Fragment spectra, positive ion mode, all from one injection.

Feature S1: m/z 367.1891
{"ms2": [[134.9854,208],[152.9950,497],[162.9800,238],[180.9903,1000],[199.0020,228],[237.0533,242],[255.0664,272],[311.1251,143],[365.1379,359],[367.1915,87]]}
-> C16H32O7P+; most likely C16H31O7P as [M+H]+. No structure assigned. Observed at 5.0 min.
Fragment ions: 367.1915 C16H32O7P+ (precursor); 311.1251 C12H24O7P+ (loss of C4H8); 237.0533 C8H14O6P+ (loss of C8H18O); 199.0020 C4H8O7P+ (loss of C12H24); 180.9903 C4H6O6P+ (loss of C12H26O); 162.9800 C4H4O5P+; 152.9950 C3H6O5P+; 134.9854 C3H4O4P+
Chance of each structure for C16H31O7P [M+H]+: CCCCOC(=O)CC(C(=O)O)P(=O)(OCCCC)OCCCC (in silico) (7%); CCCCOC(=O)CC(C(=O)OCCCC)P(=O)(OCC)OCC (in silico) (5%); not listed (88%)

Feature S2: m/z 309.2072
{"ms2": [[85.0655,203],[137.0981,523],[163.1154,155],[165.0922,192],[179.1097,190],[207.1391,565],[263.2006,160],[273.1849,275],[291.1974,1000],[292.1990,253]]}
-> Composition C18H29O4+; not identified further. Observed at 5.1 min.
Fragment ions: 291.1974 C18H27O3+ (loss of H2O); 273.1849 C18H25O2+ (loss of 2 H2O); 263.2006 C17H27O2+ (loss of CH2O2); 207.1391 C13H19O2+ (loss of C5H10O2); 165.0922 C10H13O2+ (loss of C8H16O2); 85.0655 C5H9O+

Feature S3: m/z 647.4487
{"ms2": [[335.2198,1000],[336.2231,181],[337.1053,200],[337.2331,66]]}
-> Composition C36H64NaO8+; not identified further. Observed at 5.1 min.
Fragment ions: 335.2198 C18H32NaO4+

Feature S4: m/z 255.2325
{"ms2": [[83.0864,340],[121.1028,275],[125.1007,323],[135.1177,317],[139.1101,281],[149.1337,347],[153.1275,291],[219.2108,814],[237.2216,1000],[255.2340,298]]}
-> Composition C16H31O2+; not identified further. Observed at 5.7 min.
Fragment ions: 255.2340 C16H31O2+ (precursor); 237.2216 C16H29O+ (loss of H2O); 219.2108 C16H27+ (loss of 2 H2O); 153.1275 C10H17O+ (loss of C6H14O); 135.1177 C10H15+ (loss of C6H16O2); 121.1028 C9H13+ (loss of C7H18O2); 83.0864 C6H11+ (loss of C10H20O2)

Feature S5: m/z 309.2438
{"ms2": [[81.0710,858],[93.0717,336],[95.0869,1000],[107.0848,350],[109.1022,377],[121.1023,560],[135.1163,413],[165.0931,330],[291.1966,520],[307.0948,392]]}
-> Composition C19H33O3+; not identified further. Observed at 5.7 min.
Fragment ions: 165.0931 C10H13O2+ (loss of C9H20O); 121.1023 C9H13+ (loss of C10H20O3); 109.1022 C8H13+; 95.0869 C7H11+; 81.0710 C6H9+

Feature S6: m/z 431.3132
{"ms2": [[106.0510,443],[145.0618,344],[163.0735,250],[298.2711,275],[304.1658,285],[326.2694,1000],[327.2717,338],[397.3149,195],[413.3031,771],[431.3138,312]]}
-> C22H43N2O6+; most likely C22H42N2O6 as [M+H]+. No structure assigned. Observed at 5.8 min.
Fragment ions: 431.3138 C22H43N2O6+ (precursor); 413.3031 C22H41N2O5+ (loss of H2O); 326.2694 C19H36NO3+ (loss of C3H7NO3); 145.0618 C5H9N2O3+; 106.0510 C3H8NO3+
Chance of each structure for C22H42N2O6 [M+H]+: N-3-hydroxy-13-methyl-hexadecanoyl glycyl-serine, CC(C)CCCCCCCCCCCC(O)CC(=O)NCC(=O)NC(CO)C(=O)O (46%); CCCCCCCCCCCCCCC(O)CC(=O)NCC(=O)NC(CO)C(=O)O (in silico) (4%); not listed (50%)

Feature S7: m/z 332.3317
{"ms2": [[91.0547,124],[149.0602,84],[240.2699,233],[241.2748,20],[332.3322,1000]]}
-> Composition C23H42N+; not identified further. Observed at 6.3 min.
Fragment ions: 332.3322 C23H42N+ (precursor); 240.2699 C16H34N+ (loss of C7H8); 91.0547 C7H7+

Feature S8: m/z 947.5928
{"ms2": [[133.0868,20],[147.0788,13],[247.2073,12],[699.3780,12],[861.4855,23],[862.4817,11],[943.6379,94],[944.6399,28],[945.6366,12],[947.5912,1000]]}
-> Unknown. Observed at 6.3 min.

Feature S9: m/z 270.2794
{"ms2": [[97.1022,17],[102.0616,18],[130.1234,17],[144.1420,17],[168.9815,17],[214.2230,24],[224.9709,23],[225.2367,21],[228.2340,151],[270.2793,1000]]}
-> C17H36NO+; most likely C17H35NO as [M+H]+. No structure assigned. Observed at 7.2 min.
Fragment ions: 270.2793 C17H36NO+ (precursor); 228.2340 C14H30NO+ (loss of C3H6); 130.1234 C7H16NO+ (loss of C10H20); 97.1022 C7H13+ (loss of C10H23NO)
Chance of each structure for C17H35NO [M+H]+: N-propyltetradecanamide, CCCCCCCCCCCCCC(=O)NCCC (17%); not listed (83%)

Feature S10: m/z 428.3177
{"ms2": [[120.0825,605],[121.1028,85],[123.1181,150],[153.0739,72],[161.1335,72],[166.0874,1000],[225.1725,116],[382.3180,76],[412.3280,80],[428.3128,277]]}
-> C27H42NO3+; most likely C27H41NO3 as [M+H]+. No structure assigned. Likely class: Carboxylic acids and derivatives. Observed at 7.2 min.
Fragment ions: 166.0874 C9H12NO2+; 161.1335 C12H17+; 123.1181 C9H15+; 121.1028 C9H13+; 120.0825 C8H10N+

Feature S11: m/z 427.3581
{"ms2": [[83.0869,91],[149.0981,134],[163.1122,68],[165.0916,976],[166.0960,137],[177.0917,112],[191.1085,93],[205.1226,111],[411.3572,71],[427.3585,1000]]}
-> Composition C29H47O2+; not identified further. Likely class: Prenol lipids. Observed at 7.4 min.
Fragment ions: 427.3585 C29H47O2+ (precursor); 205.1226 C13H17O2+; 191.1085 C12H15O2+; 177.0917 C11H13O2+; 165.0916 C10H13O2+; 163.1122 C11H15O+; 83.0869 C6H11+

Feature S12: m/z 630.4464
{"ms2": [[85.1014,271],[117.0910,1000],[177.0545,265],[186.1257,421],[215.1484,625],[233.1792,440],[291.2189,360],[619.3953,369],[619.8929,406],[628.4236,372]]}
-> Unassigned. Observed at 7.6 min.

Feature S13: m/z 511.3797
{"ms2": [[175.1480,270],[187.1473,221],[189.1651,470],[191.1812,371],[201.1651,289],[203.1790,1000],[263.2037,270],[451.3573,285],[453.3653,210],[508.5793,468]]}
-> Composition C33H51O4+; not identified further. Observed at 8.0 min.
Fragment ions: 451.3573 C31H47O2+ (loss of C2H4O2); 263.2037 C17H27O2+; 203.1790 C15H23+; 201.1651 C15H21+; 191.1812 C14H23+; 189.1651 C14H21+; 175.1480 C13H19+

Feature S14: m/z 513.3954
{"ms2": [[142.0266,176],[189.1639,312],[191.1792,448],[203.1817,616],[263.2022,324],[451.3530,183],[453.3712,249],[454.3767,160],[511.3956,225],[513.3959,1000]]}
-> Composition C33H53O4+; not identified further. Observed at 8.0 min.
Fragment ions: 513.3959 C33H53O4+ (precursor); 263.2022 C17H27O2+; 203.1817 C15H23+; 191.1792 C14H23+; 189.1639 C14H21+; 142.0266 C6H6O4+•

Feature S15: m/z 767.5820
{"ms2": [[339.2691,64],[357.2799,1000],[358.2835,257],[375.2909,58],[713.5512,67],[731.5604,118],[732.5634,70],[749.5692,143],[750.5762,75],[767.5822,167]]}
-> Composition C48H79O7+; not identified further. Observed at 8.1 min.
Fragment ions: 767.5822 C48H79O7+ (precursor); 731.5604 C48H75O5+ (loss of 2 H2O); 713.5512 C48H73O4+ (loss of 3 H2O); 375.2909 C24H39O3+; 357.2799 C24H37O2+; 339.2691 C24H35O+

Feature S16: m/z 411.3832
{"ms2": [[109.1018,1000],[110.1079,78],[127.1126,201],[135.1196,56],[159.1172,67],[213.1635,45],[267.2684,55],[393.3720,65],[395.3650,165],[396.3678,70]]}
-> Composition C26H51O3+; not identified further. Observed at 8.4 min.
Fragment ions: 393.3720 C26H49O2+ (loss of H2O); 267.2684 C18H35O+ (loss of C8H16O2); 159.1172 C12H15+; 127.1126 C8H15O+; 109.1018 C8H13+

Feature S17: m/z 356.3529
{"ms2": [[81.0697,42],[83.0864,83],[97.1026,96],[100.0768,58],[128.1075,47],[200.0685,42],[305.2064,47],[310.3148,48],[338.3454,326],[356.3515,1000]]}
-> Composition C22H46NO2+; not identified further. Observed at 8.4 min.
Fragment ions: 356.3515 C22H46NO2+ (precursor); 338.3454 C22H44NO+ (loss of H2O); 128.1075 C7H14NO+; 100.0768 C5H10NO+; 97.1026 C7H13+; 83.0864 C6H11+; 81.0697 C6H9+

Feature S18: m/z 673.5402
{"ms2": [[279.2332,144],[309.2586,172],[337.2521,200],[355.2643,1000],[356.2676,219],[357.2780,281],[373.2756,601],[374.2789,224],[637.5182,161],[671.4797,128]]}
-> C42H73O6+; most likely C42H72O6 as [M+H]+. No structure assigned. Observed at 8.7 min.
Fragment ions: 637.5182 C42H69O4+ (loss of 2 H2O); 373.2756 C24H37O3+; 355.2643 C24H35O2+; 337.2521 C24H33O+; 309.2586 C23H33+; 279.2332 C18H31O2+

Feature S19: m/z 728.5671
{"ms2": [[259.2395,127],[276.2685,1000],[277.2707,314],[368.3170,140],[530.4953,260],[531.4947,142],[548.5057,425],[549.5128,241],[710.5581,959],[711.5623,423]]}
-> [M+H]+ of HexCer 35:2;O3, C41H77NO9. Observed at 8.8 min.
Fragment ions: 710.5581 C41H76NO8+ (loss of H2O); 548.5057 C35H66NO3+ (loss of C6H12O6); 531.4947 C39H63+ (loss of C2H15NO9); 530.4953 C35H64NO2+ (loss of C6H14O7); 368.3170 C22H42NO3+; 276.2685 C19H34N+

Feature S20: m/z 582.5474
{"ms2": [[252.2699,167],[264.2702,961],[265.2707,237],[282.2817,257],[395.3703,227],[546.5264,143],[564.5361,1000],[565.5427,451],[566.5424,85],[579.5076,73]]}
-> C36H72NO4+; most likely C36H71NO4 as [M+H]+. No structure assigned. Observed at 8.8 min.
Fragment ions: 564.5361 C36H70NO3+ (loss of H2O); 546.5264 C36H68NO2+ (loss of 2 H2O); 282.2817 C18H36NO+; 264.2702 C18H34N+; 252.2699 C17H34N+

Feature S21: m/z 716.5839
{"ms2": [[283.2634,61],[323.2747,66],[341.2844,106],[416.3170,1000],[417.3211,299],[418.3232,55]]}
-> C44H78NO6+; most likely C44H77NO6 as [M+H]+. No structure assigned. Observed at 9.0 min.
Fragment ions: 416.3170 C26H42NO3+; 341.2844 C24H37O+; 323.2747 C24H35+; 283.2634 C18H35O2+
Chance of each structure for C44H77NO6 [M+H]+: CCCCCCC(O)CCCCCCCCCCC(=O)OC1CCC2(C)C(CCC3C2CCC2(C)C(C(C)CCC(=O)NCC(=O)O)CCC32)C1 (in silico) (17%); not listed (83%)

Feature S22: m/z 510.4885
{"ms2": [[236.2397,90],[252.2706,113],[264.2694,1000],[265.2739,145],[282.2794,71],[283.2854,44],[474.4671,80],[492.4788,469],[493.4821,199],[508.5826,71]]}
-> Head-group and chain ions give ceramide: Cer 18:1;O2/14:0, C32H63NO3, [M+H]+. Double-bond positions are not determined. Observed at 9.3 min.
Fragment ions: 492.4788 C32H62NO2+ (loss of H2O); 474.4671 C32H60NO+ (loss of 2 H2O); 282.2794 C18H36NO+; 264.2694 C18H34N+; 252.2706 C17H34N+; 236.2397 C16H30N+

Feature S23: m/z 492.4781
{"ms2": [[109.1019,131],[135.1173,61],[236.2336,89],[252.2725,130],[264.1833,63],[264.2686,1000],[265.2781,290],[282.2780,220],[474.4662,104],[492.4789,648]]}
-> Composition C32H62NO2+; not identified further. Observed at 9.4 min.
Fragment ions: 492.4789 C32H62NO2+ (precursor); 474.4662 C32H60NO+ (loss of H2O); 264.2686 C18H34N+; 135.1173 C10H15+; 109.1019 C8H13+

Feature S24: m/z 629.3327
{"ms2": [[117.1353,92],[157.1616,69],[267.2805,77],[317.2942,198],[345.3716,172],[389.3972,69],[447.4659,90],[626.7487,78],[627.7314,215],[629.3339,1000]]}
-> Not annotated. Observed at 9.6 min.

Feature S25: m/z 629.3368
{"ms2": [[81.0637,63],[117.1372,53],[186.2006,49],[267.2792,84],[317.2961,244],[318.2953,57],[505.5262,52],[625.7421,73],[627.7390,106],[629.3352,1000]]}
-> No confident match or formula. Observed at 9.6 min.

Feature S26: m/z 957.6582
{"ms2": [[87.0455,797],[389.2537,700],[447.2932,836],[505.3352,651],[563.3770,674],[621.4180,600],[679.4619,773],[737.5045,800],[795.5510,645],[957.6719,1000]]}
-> Not annotated. Observed at 9.9 min.

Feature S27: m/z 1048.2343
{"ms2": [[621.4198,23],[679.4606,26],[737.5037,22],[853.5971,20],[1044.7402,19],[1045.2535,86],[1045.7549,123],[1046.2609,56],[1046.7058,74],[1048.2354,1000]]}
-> No annotation. Observed at 10.6 min.

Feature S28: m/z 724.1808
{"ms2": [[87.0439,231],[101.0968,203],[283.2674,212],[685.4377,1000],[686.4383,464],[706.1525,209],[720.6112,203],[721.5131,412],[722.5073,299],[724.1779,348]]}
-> No confident match or formula. Observed at 10.8 min.

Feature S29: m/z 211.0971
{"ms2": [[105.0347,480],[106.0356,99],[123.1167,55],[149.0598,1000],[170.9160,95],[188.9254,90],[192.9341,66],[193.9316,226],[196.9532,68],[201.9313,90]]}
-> C11H15O4+; most likely C11H14O4 as [M+H]+. No structure assigned. Observed at 11.3 min.
Fragment ions: 149.0598 C9H9O2+ (loss of C2H6O2); 123.1167 C9H15+ (loss of C2O4); 105.0347 C7H5O+ (loss of C4H10O3)
Chance of each structure for C11H14O4 [M+H]+: 2-(2-Hydroxyethoxy)ethyl benzoate, O=C(OCCOCCO)c1ccccc1 (38%); 2-(methoxymethoxy)ethyl benzoate, COCOCCOC(=O)c1ccccc1 (3%); not listed (59%)

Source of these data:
Instrument: maXis
Sample: run type: blank
Dataset: Danone fermentation study
Tags: fecal, fermentation, fermented foods
